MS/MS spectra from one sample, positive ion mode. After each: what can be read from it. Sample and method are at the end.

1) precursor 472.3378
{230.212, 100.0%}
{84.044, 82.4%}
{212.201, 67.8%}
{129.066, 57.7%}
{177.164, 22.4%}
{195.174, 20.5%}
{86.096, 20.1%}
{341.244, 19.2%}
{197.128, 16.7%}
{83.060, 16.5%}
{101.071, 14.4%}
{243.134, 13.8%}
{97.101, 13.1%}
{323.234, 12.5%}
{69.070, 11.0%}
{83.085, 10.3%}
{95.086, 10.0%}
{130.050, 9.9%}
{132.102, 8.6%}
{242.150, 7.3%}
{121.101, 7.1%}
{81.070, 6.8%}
Ion C24H46N3O6+, likely [M+H]+ of C24H45N3O6; structure open. Class: Carboxylic acids and derivatives. Retention 4.0 min.
Fragment ions: 341.244: C18H33N2O4+; 323.234: C18H31N2O3+; 243.134: C11H19N2O4+; 242.150: C11H20N3O3+; 230.212: C13H28NO2+; 212.201: C13H26NO+; 197.128: C10H17N2O2+; 195.174: C13H23O+; 177.164: C13H21+; 132.102: C6H14NO2+; 130.050: C5H8NO3+; 129.066: C5H9N2O2+; 121.101: C9H13+; 101.071: C4H9N2O+; 97.101: C7H13+; 95.086: C7H11+; 86.096: C5H12N+; 84.044: C4H6NO+; 83.085: C6H11+; 83.060: C4H7N2+; 81.070: C6H9+; 69.070: C5H9+
Chance of each structure for C24H45N3O6 [M+H]+: CCCCCCCCCCC(O)CC(=O)NC(CCC(N)=O)C(=O)NC(CC(C)C)C(=O)O (in silico), p=12%; CCCCCCCCCCC(O)CC(=O)NC(CCC(N)=O)C(=O)NC(C(=O)O)C(C)CC (in silico), p=4%; other, p=84%

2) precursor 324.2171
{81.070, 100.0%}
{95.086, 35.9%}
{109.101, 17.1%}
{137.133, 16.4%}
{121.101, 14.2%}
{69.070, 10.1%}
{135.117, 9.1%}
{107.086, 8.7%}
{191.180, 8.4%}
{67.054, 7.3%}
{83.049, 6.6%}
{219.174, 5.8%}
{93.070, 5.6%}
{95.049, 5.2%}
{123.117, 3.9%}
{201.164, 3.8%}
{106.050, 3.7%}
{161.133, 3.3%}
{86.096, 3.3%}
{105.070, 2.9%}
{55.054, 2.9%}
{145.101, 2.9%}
Ion formula C18H30NO4+; adduct and structure open. Class: Prenol lipids. Retention 4.1 min.
Fragment ions: 219.174: C15H23O+; 191.180: C14H23+; 137.133: C10H17+; 135.117: C10H15+; 121.101: C9H13+; 109.101: C8H13+; 107.086: C8H11+; 95.086: C7H11+; 95.049: C6H7O+; 93.070: C7H9+; 83.049: C5H7O+; 81.070: C6H9+; 69.070: C5H9+; 67.054: C5H7+

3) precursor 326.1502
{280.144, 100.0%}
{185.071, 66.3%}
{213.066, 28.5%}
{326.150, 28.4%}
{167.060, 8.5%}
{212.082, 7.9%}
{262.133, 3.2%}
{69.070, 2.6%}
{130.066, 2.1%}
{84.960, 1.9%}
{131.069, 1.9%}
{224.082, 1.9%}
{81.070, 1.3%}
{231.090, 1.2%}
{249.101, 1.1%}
Ion C18H20N3O3+, likely [M+H]+ of C18H19N3O3; structure open. Retention 4.0 min.
Fragment ions: 326.150: C18H20N3O3+ precursor; 280.144: C17H18N3O+ (CH2O2 lost); 213.066: C12H9N2O2+; 212.082: C12H10N3O+; 185.071: C11H9N2O+; 167.060: C11H7N2+
Chance of each structure for C18H19N3O3 [M+H]+: CCC(C)C(NC(=O)c1cc2c(cn1)[nH]c1ccccc12)C(=O)O, p=5%; CC(C)CC(NC(=O)c1nccc2c1[nH]c1ccccc12)C(=O)O (in silico), p=4%; CC(C)CC(NC(=O)c1cc2c(cn1)[nH]c1ccccc12)C(=O)O, p=3%; other, p=88%

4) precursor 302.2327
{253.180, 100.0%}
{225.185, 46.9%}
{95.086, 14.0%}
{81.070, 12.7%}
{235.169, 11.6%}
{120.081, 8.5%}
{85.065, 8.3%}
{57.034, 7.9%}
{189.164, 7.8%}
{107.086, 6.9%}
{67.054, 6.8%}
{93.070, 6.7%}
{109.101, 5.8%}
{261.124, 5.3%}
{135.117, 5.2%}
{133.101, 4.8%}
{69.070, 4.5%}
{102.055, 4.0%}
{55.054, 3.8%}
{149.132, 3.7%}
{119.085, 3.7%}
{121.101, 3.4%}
Ion C16H32NO4+, likely [M+NH4]+ of C16H28O4; structure open. Retention 4.0 min.
Fragment ions: 253.180: C15H25O3+ (CH7NO lost); 235.169: C15H23O2+ (CH9NO2 lost); 225.185: C14H25O2+ (C2H7NO2 lost); 189.164: C14H21+; 135.117: C10H15+; 133.101: C10H13+; 109.101: C8H13+; 107.086: C8H11+; 95.086: C7H11+; 93.070: C7H9+; 85.065: C5H9O+; 81.070: C6H9+; 69.070: C5H9+; 67.054: C5H7+; 57.034: C3H5O+

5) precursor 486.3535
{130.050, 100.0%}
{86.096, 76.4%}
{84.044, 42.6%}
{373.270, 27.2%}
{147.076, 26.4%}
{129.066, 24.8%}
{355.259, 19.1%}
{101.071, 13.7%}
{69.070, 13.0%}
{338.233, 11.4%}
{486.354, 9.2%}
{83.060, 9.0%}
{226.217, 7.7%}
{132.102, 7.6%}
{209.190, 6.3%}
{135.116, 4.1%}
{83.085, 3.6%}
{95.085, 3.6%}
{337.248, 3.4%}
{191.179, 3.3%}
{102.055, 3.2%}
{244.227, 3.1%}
Ion C25H48N3O6+, likely [M+H]+ of C25H47N3O6; structure open. Retention 3.8 min.
Fragment ions: 486.354: C25H48N3O6+ precursor; 373.270: C19H37N2O5+; 355.259: C19H35N2O4+; 338.233: C19H32NO4+; 226.217: C14H28NO+; 209.190: C14H25O+; 147.076: C5H11N2O3+; 135.116: C10H15+; 132.102: C6H14NO2+; 130.050: C5H8NO3+; 129.066: C5H9N2O2+; 101.071: C4H9N2O+; 86.096: C5H12N+; 84.044: C4H6NO+; 83.060: C4H7N2+; 69.070: C5H9+

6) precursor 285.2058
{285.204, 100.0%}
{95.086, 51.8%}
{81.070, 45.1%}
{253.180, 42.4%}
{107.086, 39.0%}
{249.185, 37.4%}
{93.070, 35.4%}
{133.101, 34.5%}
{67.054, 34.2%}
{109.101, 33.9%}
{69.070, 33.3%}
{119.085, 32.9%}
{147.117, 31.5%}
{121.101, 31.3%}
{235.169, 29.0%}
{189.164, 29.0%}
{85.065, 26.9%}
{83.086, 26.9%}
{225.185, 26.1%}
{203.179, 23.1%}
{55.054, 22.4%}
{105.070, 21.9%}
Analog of Acaranoic acid (CCCCCCCCCCC1CC(C(=O)O)C(C)C(=O)O1); mass difference -14.0157, -CH2. Formula C16H28O4, [M+H]+. The link is tentative. Retention 3.9 min.
Fragment ions: 285.204: C16H29O4+ precursor; 249.185: C16H25O2+ (2 H2O lost); 203.179: C15H23+ (CH6O4 lost); 189.164: C14H21+ (C2H8O4 lost); 147.117: C11H15+; 133.101: C10H13+; 121.101: C9H13+; 119.085: C9H11+; 109.101: C8H13+; 107.086: C8H11+; 105.070: C8H9+; 95.086: C7H11+; 93.070: C7H9+; 83.086: C6H11+; 81.070: C6H9+; 69.070: C5H9+; 67.054: C5H7+; 55.054: C4H7+

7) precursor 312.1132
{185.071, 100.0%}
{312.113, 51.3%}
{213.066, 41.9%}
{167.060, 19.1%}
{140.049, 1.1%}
Ion C20H14N3O+, likely [M+H]+ of C20H13N3O; structure open. Retention 3.8 min.
Fragment ions: 312.113: C20H14N3O+ precursor; 185.071: C11H9N2O+; 167.060: C11H7N2+
Chance of each structure for C20H13N3O [M+H]+: (1H-Indol-3-yl)(9H-pyrido[3,4-b]indol-1-yl)methanone, O=C(c1c[nH]c2ccccc12)c1nccc2c1[nH]c1ccccc12, p=16%; Marinoquinoline F, O=C(c1c[nH]c2ccccc12)c1nc2ccccc2c2cc[nH]c12, p=10%; other, p=74%

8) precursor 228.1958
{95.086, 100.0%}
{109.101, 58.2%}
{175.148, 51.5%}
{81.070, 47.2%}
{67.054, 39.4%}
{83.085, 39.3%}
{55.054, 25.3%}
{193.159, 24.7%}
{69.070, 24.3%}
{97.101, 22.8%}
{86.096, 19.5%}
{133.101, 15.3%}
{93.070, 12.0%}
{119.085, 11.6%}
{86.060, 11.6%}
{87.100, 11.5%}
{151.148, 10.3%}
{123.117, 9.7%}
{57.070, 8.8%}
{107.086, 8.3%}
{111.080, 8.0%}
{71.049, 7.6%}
Ion formula C13H26NO2+; adduct and structure open. Class: Fatty Acyls. Retention 3.8 min.
Fragment ions: 193.159: C13H21O+ (H2O + NH3 lost); 175.148: C13H19+ (2 H2O + NH3 lost); 151.148: C11H19+ (C2H7NO2 lost); 133.101: C10H13+ (C3H13NO2 lost); 123.117: C9H15+; 119.085: C9H11+; 111.080: C7H11O+; 109.101: C8H13+; 107.086: C8H11+; 97.101: C7H13+; 95.086: C7H11+; 93.070: C7H9+; 86.096: C5H12N+; 86.060: C4H8NO+; 83.085: C6H11+; 81.070: C6H9+; 71.049: C4H7O+; 69.070: C5H9+; 67.054: C5H7+; 57.070: C4H9+; 55.054: C4H7+

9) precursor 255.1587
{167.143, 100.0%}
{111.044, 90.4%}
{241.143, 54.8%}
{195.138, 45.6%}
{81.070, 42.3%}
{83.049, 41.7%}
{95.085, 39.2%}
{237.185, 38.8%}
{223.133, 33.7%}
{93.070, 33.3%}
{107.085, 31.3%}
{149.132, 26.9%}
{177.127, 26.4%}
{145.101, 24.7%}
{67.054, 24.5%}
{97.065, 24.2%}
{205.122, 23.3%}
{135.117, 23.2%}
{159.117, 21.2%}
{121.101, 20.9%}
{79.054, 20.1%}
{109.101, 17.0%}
Ion formula C14H23O4+; adduct and structure open. Possibly formed in the source. Retention 3.9 min.
Fragment ions: 241.143: C13H21O4+ (CH2 lost); 223.133: C13H19O3+ (CH4O lost); 205.122: C13H17O2+ (CH6O2 lost); 195.138: C12H19O2+ (C2H4O2 lost); 177.127: C12H17O+ (C2H6O3 lost); 167.143: C11H19O+ (C3H4O3 lost); 159.117: C12H15+ (C2H8O4 lost); 149.132: C11H17+; 145.101: C11H13+; 135.117: C10H15+; 121.101: C9H13+; 111.044: C6H7O2+; 109.101: C8H13+; 107.085: C8H11+; 97.065: C6H9O+; 95.085: C7H11+; 93.070: C7H9+; 83.049: C5H7O+; 81.070: C6H9+; 79.054: C6H7+; 67.054: C5H7+

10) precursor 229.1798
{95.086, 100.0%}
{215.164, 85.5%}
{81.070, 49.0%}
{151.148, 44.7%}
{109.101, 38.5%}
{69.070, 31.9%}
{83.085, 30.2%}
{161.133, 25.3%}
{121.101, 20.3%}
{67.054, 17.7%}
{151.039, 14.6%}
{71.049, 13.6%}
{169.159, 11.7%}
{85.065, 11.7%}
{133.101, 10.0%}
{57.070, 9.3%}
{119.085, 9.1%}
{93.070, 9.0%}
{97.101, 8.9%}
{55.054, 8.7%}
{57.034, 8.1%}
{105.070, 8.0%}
Ion C13H25O3+, likely [M+H]+ of C13H24O3; structure open. Class: Fatty Acyls. Retention 4.2 min.
Fragment ions: 215.164: C12H23O3+ (CH2 lost); 169.159: C11H21O+ (C2H4O2 lost); 161.133: C12H17+ (CH8O3 lost); 151.148: C11H19+ (C2H6O3 lost); 133.101: C10H13+ (C3H12O3 lost); 121.101: C9H13+; 119.085: C9H11+; 109.101: C8H13+; 105.070: C8H9+; 97.101: C7H13+; 95.086: C7H11+; 93.070: C7H9+; 85.065: C5H9O+; 83.085: C6H11+; 81.070: C6H9+; 71.049: C4H7O+; 69.070: C5H9+; 67.054: C5H7+; 57.070: C4H9+; 57.034: C3H5O+; 55.054: C4H7+

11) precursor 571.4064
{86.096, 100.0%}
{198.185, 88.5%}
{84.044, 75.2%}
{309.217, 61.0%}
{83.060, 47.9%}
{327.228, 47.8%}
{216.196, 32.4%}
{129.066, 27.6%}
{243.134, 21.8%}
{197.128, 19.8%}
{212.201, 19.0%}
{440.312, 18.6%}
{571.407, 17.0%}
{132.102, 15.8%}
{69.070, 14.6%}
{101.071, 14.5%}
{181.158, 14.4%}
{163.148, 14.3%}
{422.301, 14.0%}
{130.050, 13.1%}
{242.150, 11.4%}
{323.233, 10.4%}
Ion C29H55N4O7+, likely [M+H]+ of C29H54N4O7; structure open. Retention 3.7 min.
Fragment ions: 571.407: C29H55N4O7+ precursor; 440.312: C23H42N3O5+; 422.301: C23H40N3O4+; 327.228: C17H31N2O4+; 323.233: C18H31N2O3+; 309.217: C17H29N2O3+; 243.134: C11H19N2O4+; 242.150: C11H20N3O3+; 216.196: C12H26NO2+; 212.201: C13H26NO+; 198.185: C12H24NO+; 197.128: C10H17N2O2+; 181.158: C12H21O+; 163.148: C12H19+; 132.102: C6H14NO2+; 130.050: C5H8NO3+; 129.066: C5H9N2O2+; 101.071: C4H9N2O+; 86.096: C5H12N+; 84.044: C4H6NO+; 83.060: C4H7N2+; 69.070: C5H9+

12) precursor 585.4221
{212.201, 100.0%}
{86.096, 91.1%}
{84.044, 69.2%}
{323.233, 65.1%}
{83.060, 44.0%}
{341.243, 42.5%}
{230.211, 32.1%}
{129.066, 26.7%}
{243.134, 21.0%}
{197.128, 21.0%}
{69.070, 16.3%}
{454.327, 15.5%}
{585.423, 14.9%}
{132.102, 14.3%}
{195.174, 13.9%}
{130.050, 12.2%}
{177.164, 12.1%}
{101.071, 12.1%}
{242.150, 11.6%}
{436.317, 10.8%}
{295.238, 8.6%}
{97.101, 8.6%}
Ion C30H57N4O7+, likely [M+H]+ of C30H56N4O7; structure open. Retention 4.0 min.
Fragment ions: 585.423: C30H57N4O7+ precursor; 454.327: C24H44N3O5+; 436.317: C24H42N3O4+; 341.243: C18H33N2O4+; 323.233: C18H31N2O3+; 295.238: C17H31N2O2+; 243.134: C11H19N2O4+; 242.150: C11H20N3O3+; 230.211: C13H28NO2+; 212.201: C13H26NO+; 197.128: C10H17N2O2+; 195.174: C13H23O+; 177.164: C13H21+; 132.102: C6H14NO2+; 130.050: C5H8NO3+; 129.066: C5H9N2O2+; 101.071: C4H9N2O+; 97.101: C7H13+; 86.096: C5H12N+; 84.044: C4H6NO+; 83.060: C4H7N2+; 69.070: C5H9+

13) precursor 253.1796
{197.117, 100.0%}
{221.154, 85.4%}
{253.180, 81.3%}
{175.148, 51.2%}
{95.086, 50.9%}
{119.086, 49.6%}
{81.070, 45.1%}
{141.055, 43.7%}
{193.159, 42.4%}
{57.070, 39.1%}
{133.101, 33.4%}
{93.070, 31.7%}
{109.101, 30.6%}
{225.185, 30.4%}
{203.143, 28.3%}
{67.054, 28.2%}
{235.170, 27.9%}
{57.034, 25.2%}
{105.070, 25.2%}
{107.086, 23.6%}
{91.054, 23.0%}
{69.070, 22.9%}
Ion formula C15H25O3+; adduct and structure open. Retention 4.1 min.
Fragment ions: 253.180: C15H25O3+ precursor; 235.170: C15H23O2+ (H2O lost); 225.185: C14H25O2+ (CO lost); 221.154: C14H21O2+ (CH4O lost); 203.143: C14H19O+ (CH6O2 lost); 197.117: C11H17O3+ (C4H8 lost); 193.159: C13H21O+ (C2H4O2 lost); 175.148: C13H19+ (C2H6O3 lost); 141.055: C7H9O3+; 133.101: C10H13+; 119.086: C9H11+; 109.101: C8H13+; 107.086: C8H11+; 105.070: C8H9+; 95.086: C7H11+; 93.070: C7H9+; 91.054: C7H7+; 81.070: C6H9+; 69.070: C5H9+; 67.054: C5H7+; 57.070: C4H9+; 57.034: C3H5O+

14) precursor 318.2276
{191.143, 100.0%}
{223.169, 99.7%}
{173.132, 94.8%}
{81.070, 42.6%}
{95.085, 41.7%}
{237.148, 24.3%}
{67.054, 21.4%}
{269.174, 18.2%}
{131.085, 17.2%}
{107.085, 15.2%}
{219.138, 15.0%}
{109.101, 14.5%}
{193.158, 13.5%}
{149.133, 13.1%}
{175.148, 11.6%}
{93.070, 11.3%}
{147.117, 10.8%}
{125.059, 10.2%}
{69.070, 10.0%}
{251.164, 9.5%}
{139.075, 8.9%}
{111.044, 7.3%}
Ion formula C16H32NO5+; adduct and structure open. Retention 3.9 min.
Fragment ions: 269.174: C15H25O4+ (CH7NO lost); 251.164: C15H23O3+ (CH9NO2 lost); 237.148: C14H21O3+ (C2H11NO2 lost); 223.169: C14H23O2+ (C2H9NO3 lost); 219.138: C14H19O2+ (C2H13NO3 lost); 193.158: C13H21O+; 191.143: C13H19O+; 175.148: C13H19+; 173.132: C13H17+; 149.133: C11H17+; 147.117: C11H15+; 139.075: C8H11O2+; 131.085: C10H11+; 125.059: C7H9O2+; 111.044: C6H7O2+; 109.101: C8H13+; 107.085: C8H11+; 95.085: C7H11+; 93.070: C7H9+; 81.070: C6H9+; 69.070: C5H9+; 67.054: C5H7+

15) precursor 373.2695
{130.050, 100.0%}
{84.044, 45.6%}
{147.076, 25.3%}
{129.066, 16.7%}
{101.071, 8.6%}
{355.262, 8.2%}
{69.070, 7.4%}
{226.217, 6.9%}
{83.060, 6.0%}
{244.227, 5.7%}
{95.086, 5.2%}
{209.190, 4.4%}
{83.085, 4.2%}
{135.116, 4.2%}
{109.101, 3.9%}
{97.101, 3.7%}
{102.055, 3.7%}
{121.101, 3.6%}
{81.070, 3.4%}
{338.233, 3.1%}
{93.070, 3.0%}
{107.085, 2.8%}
Ion formula C19H37N2O5+; adduct and structure open. Class: Carboxylic acids and derivatives. Retention 3.9 min.
Fragment ions: 244.227: C14H30NO2+; 226.217: C14H28NO+; 209.190: C14H25O+; 147.076: C5H11N2O3+; 135.116: C10H15+; 130.050: C5H8NO3+; 129.066: C5H9N2O2+; 101.071: C4H9N2O+; 95.086: C7H11+; 84.044: C4H6NO+; 83.085: C6H11+; 83.060: C4H7N2+; 69.070: C5H9+

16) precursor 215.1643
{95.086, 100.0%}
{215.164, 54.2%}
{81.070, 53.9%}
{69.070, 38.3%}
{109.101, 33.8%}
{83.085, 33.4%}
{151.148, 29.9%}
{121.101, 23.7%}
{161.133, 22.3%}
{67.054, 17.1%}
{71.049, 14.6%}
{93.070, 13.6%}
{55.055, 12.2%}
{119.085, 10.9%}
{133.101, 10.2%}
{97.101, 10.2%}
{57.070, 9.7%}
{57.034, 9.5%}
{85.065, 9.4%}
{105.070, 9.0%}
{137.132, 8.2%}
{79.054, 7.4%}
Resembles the [M+H-H2O]+ spectrum of Dodecanedioic acid (O=C(O)CCCCCCCCCCC(=O)O, m/z 213.1485); the precursor differs by +H2. That gives C12H23O3+. Probably two more hydrogens (a reduced form); the site is not known. The link is tentative. Co-elutes with scan 10, which gives this ion as a fragment: possibly formed in the source. Retention 4.2 min.
Fragment ions: 215.164: C12H23O3+ precursor; 161.133: C12H17+ (3 H2O lost); 151.148: C11H19+ (CH2O2 + H2O lost); 137.132: C10H17+ (C2H6O3 lost); 133.101: C10H13+ (C2H10O3 lost); 121.101: C9H13+ (C3H10O3 lost); 119.085: C9H11+ (C3H12O3 lost); 109.101: C8H13+; 105.070: C8H9+; 97.101: C7H13+; 95.086: C7H11+; 93.070: C7H9+; 85.065: C5H9O+; 83.085: C6H11+; 81.070: C6H9+; 79.054: C6H7+; 71.049: C4H7O+; 69.070: C5H9+; 67.054: C5H7+; 57.070: C4H9+; 57.034: C3H5O+; 55.055: C4H7+

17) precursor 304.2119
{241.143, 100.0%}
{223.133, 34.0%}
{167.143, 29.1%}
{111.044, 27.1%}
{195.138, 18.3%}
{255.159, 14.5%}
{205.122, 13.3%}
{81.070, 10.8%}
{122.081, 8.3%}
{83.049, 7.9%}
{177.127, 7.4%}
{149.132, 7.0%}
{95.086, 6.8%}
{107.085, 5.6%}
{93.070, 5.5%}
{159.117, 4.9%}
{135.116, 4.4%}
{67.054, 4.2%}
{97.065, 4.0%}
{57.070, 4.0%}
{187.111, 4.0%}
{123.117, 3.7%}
Ion formula C15H30NO5+; adduct and structure open. Retention 3.9 min.
Fragment ions: 255.159: C14H23O4+ (CH7NO lost); 241.143: C13H21O4+ (C2H9NO lost); 223.133: C13H19O3+ (C2H11NO2 lost); 205.122: C13H17O2+ (C2H13NO3 lost); 195.138: C12H19O2+; 177.127: C12H17O+; 167.143: C11H19O+; 159.117: C12H15+; 149.132: C11H17+; 135.116: C10H15+; 111.044: C6H7O2+; 107.085: C8H11+; 97.065: C6H9O+; 95.086: C7H11+; 93.070: C7H9+; 83.049: C5H7O+; 81.070: C6H9+; 67.054: C5H7+

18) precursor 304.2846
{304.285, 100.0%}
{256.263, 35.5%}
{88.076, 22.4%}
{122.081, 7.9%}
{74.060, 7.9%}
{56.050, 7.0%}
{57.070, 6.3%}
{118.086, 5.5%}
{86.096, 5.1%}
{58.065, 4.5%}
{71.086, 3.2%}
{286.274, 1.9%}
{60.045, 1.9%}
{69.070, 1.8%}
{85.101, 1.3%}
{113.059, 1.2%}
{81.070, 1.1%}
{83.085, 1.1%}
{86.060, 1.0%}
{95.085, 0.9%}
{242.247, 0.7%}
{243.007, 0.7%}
Ion formula C17H38NO3+; adduct and structure open. Class: Organonitrogen compounds. Retention 4.1 min.
Fragment ions: 304.285: C17H38NO3+ precursor; 286.274: C17H36NO2+ (H2O lost); 256.263: C16H34NO+ (CH4O2 lost); 122.081: C4H12NO3+; 118.086: C5H12NO2+; 88.076: C4H10NO+; 86.096: C5H12N+; 74.060: C3H8NO+; 71.086: C5H11+; 69.070: C5H9+; 60.045: C2H6NO+; 58.065: C3H8N+; 57.070: C4H9+; 56.050: C3H6N+

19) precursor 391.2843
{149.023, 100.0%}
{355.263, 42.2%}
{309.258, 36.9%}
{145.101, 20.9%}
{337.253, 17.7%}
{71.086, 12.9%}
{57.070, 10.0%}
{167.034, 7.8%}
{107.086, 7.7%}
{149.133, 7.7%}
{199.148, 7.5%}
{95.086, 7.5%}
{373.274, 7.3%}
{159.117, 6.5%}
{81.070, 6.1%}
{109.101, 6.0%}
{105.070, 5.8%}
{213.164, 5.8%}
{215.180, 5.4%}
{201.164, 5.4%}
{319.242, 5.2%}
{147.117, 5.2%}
Ion formula C24H39O4+; adduct and structure open. Class: Steroids and steroid derivatives. Retention 3.7 min.
Fragment ions: 373.274: C24H37O3+ (H2O lost); 355.263: C24H35O2+ (2 H2O lost); 337.253: C24H33O+ (3 H2O lost); 319.242: C24H31+ (H8O4 lost); 309.258: C23H33+ (CH6O4 lost); 215.180: C16H23+; 213.164: C16H21+; 201.164: C15H21+; 199.148: C15H19+; 167.034: C8H7O4+; 159.117: C12H15+; 149.133: C11H17+; 149.023: C8H5O3+; 147.117: C11H15+; 145.101: C11H13+; 109.101: C8H13+; 107.086: C8H11+; 105.070: C8H9+; 95.086: C7H11+; 81.070: C6H9+; 71.086: C5H11+; 57.070: C4H9+

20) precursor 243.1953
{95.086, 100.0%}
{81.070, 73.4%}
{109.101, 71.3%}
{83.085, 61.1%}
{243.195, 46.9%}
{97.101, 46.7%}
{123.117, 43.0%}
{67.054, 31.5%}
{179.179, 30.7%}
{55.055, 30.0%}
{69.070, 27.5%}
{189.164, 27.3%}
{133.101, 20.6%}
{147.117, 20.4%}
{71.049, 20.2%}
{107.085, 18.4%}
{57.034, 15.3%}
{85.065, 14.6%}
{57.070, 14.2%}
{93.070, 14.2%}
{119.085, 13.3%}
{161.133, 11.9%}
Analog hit: FA 18:2;O | [M+H]+ | delta -54.0470 | -C4H6. Ion C14H27O3+, neutral C14H26O3. The scaffold is a hypothesis. Retention 3.9 min.
Fragment ions: 243.195: C14H27O3+ precursor; 189.164: C14H21+ (3 H2O lost); 161.133: C12H17+ (C2H10O3 lost); 147.117: C11H15+ (C3H12O3 lost); 133.101: C10H13+; 123.117: C9H15+; 119.085: C9H11+; 109.101: C8H13+; 107.085: C8H11+; 97.101: C7H13+; 95.086: C7H11+; 93.070: C7H9+; 85.065: C5H9O+; 83.085: C6H11+; 81.070: C6H9+; 71.049: C4H7O+; 69.070: C5H9+; 67.054: C5H7+; 57.070: C4H9+; 57.034: C3H5O+; 55.055: C4H7+

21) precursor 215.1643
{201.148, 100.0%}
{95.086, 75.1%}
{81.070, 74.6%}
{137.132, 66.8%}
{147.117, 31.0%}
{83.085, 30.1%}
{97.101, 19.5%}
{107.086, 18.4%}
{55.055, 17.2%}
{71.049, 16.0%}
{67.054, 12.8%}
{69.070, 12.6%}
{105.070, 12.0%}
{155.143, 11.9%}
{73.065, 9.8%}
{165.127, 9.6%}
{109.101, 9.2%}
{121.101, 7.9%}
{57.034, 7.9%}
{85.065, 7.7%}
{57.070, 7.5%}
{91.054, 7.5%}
Ion C12H23O3+, likely [M+H]+ of C12H22O3; structure open. Retention 3.7 min.
Fragment ions: 201.148: C11H21O3+ (CH2 lost); 165.127: C11H17O+ (CH6O2 lost); 155.143: C10H19O+ (C2H4O2 lost); 147.117: C11H15+ (CH8O3 lost); 137.132: C10H17+ (C2H6O3 lost); 121.101: C9H13+ (C3H10O3 lost); 109.101: C8H13+; 107.086: C8H11+; 105.070: C8H9+; 97.101: C7H13+; 95.086: C7H11+; 91.054: C7H7+; 85.065: C5H9O+; 83.085: C6H11+; 81.070: C6H9+; 73.065: C4H9O+; 71.049: C4H7O+; 69.070: C5H9+; 67.054: C5H7+; 57.070: C4H9+; 57.034: C3H5O+; 55.055: C4H7+

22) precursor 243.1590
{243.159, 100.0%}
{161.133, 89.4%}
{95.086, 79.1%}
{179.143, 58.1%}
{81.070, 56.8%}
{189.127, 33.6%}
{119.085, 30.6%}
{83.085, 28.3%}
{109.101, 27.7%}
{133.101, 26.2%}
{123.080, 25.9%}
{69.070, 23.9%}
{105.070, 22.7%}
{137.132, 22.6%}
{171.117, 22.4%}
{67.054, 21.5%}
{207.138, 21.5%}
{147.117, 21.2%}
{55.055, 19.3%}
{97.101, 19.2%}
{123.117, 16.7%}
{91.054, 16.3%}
Ion formula C13H23O4+; adduct and structure open. Class: Fatty Acyls. Retention 3.8 min.
Fragment ions: 243.159: C13H23O4+ precursor; 207.138: C13H19O2+ (2 H2O lost); 189.127: C13H17O+ (3 H2O lost); 179.143: C12H19O+ (CH2O2 + H2O lost); 171.117: C13H15+ (H8O4 lost); 161.133: C12H17+ (CH6O4 lost); 147.117: C11H15+ (C2H8O4 lost); 137.132: C10H17+; 133.101: C10H13+; 123.117: C9H15+; 123.080: C8H11O+; 119.085: C9H11+; 109.101: C8H13+; 105.070: C8H9+; 97.101: C7H13+; 95.086: C7H11+; 91.054: C7H7+; 83.085: C6H11+; 81.070: C6H9+; 69.070: C5H9+; 67.054: C5H7+; 55.055: C4H7+

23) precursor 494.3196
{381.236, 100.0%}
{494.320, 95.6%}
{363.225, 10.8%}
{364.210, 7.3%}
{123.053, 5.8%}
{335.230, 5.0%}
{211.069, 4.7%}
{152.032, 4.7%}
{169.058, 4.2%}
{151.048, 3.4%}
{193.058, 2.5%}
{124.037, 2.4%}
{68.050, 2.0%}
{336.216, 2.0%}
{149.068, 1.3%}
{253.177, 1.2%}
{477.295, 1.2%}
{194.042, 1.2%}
Ion C24H45N3NaO6+, likely [M+Na]+ of C24H45N3O6; structure open. Class: Carboxylic acids and derivatives. Retention 4.1 min.
Fragment ions: 494.320: C24H45N3NaO6+ precursor; 381.236: C18H34N2NaO5+; 364.210: C18H31NNaO5+; 363.225: C18H32N2NaO4+; 335.230: C17H32N2NaO3+; 211.069: C7H12N2NaO4+; 169.058: C5H10N2NaO3+; 152.032: C5H7NNaO3+; 123.053: C4H8N2NaO+

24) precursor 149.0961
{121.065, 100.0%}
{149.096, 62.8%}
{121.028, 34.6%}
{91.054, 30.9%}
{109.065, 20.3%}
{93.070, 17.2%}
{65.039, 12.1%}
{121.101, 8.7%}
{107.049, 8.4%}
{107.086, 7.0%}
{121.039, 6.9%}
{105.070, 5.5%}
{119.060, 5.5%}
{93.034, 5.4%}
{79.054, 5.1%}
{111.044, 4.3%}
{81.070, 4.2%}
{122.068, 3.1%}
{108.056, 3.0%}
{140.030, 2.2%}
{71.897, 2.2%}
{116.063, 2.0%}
Ion formula C10H13O+; adduct and structure open. Retention 3.7 min.
Fragment ions: 149.096: C10H13O+ precursor; 121.101: C9H13+ (CO lost); 121.065: C8H9O+ (C2H4 lost); 109.065: C7H9O+ (C3H4 lost); 107.086: C8H11+ (C2H2O lost); 107.049: C7H7O+ (C3H6 lost); 105.070: C8H9+ (C2H4O lost); 93.070: C7H9+ (C3H4O lost); 93.034: C6H5O+ (C4H8 lost); 91.054: C7H7+ (C3H6O lost); 81.070: C6H9+ (C4H4O lost); 79.054: C6H7+ (C4H6O lost); 65.039: C5H5+ (C5H8O lost)

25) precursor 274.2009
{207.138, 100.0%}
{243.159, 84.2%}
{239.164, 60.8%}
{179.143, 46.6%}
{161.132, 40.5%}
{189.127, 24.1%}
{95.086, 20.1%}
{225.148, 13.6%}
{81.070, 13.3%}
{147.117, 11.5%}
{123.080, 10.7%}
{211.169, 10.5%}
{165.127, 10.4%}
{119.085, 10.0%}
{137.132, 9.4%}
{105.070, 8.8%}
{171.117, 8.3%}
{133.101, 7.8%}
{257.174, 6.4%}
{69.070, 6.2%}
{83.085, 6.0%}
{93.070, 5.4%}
Ion formula C14H28NO4+; adduct and structure open. Retention 3.8 min.
Fragment ions: 257.174: C14H25O4+ (NH3 lost); 243.159: C13H23O4+ (CH5N lost); 239.164: C14H23O3+ (H2O + NH3 lost); 225.148: C13H21O3+ (CH7NO lost); 211.169: C13H23O2+ (CH5NO2 lost); 207.138: C13H19O2+ (CH9NO2 lost); 189.127: C13H17O+ (CH11NO3 lost); 179.143: C12H19O+ (C2H9NO3 lost); 171.117: C13H15+; 165.127: C11H17O+; 161.132: C12H17+; 147.117: C11H15+; 137.132: C10H17+; 133.101: C10H13+; 123.080: C8H11O+; 119.085: C9H11+; 105.070: C8H9+; 95.086: C7H11+; 93.070: C7H9+; 83.085: C6H11+; 81.070: C6H9+; 69.070: C5H9+

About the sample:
Sample origin: Bacillus licheniformis
Acquired on: Q Exactive Plus
Preparation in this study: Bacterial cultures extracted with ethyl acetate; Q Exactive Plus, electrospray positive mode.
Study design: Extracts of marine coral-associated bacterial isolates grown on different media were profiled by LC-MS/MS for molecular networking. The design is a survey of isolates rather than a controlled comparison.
Sample: extract: ethyl acetate; method: Q Exactive Plus, positive ESI; material: bacterial culture extract from marine coral isolate
Data set: 18 Bacterial Strains 03092020
